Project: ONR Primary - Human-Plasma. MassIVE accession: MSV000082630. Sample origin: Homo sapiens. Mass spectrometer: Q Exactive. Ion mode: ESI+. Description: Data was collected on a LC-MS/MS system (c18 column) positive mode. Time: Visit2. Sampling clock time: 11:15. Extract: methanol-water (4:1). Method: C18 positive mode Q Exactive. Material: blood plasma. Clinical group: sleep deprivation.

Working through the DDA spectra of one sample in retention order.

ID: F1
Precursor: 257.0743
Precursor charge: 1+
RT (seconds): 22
{257.074, 999} (precursor)
{239.064, 517} (C8H12N2NaO5+ loss of H2O)
{104.107, 414} (C5H14NO+ loss of C3NNaO5)
{140.068, 223} (C5H11NNaO2+ loss of C3H3NO4)
{125.071, 69} (C6H9N2O+ loss of C2H5NaO5)
{86.096, 43} (C5H12N+ loss of C3H2NNaO6)
{80.948, 42}
{125.000, 37}
{184.073, 34}
{84.960, 34}
-> Best ion formula, uncertain: C8H14N2NaO6+. Confidence 0.53.
Chance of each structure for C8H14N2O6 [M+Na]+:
  Ethylenediaminetriacetic acid, O=C(O)CNCCN(CC(=O)O)CC(=O)O 0.43
  something else 0.57

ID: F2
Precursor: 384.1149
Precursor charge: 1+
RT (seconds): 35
{252.073, 999} (C9H10N5O4+ loss of C5H8O4)
{384.116, 203} (precursor)
{162.077, 141} (C7H8N5+)
{234.062, 120}
{206.066, 93} (C7H12NO6+ loss of C7H6N4O2)
{136.062, 48} (C5H6N5+ protonated adenine)
{253.076, 40}
{188.057, 35} (C8H6N5O+ loss of C6H12O7)
-> S-N6-succinyladenosine, C14H17N5O8, [M+H]+, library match (level 2). SMILES O=C(O)CC(Nc1ncnc2c1ncn2C1OC(CO)C(O)C1O)C(=O)O. Class: Purine nucleosides.

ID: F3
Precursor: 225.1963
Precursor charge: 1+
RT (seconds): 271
{225.197, 999} (precursor)
{208.170, 862} (C13H22NO+ loss of NH3)
{95.085, 136} (C7H11+ loss of C6H14N2O)
{173.132, 125}
{162.007, 110}
{81.070, 98} (C6H9+ loss of C7H16N2O)
{180.175, 89} (C12H22N+ loss of CH3NO)
{93.070, 84} (C7H9+ loss of C6H16N2O)
{69.070, 78} (C5H9+ loss of C8H16N2O)
{72.044, 67} (C3H6NO+ loss of C10H19N)
-> Ion formula C13H25N2O+; adduct and structure open. Confidence 0.98.

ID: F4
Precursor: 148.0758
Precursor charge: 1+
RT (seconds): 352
{120.045, 999} (C7H6NO+ loss of C2H4)
{92.050, 214} (C6H6N+ loss of C3H4O)
{105.034, 106} (C7H5O+ loss of C2H5N)
{53.039, 67} (C4H5+ loss of C5H5NO)
{121.048, 47}
{130.029, 40}
-> Ion formula C9H10NO+; adduct and structure open. Confidence 1.00.
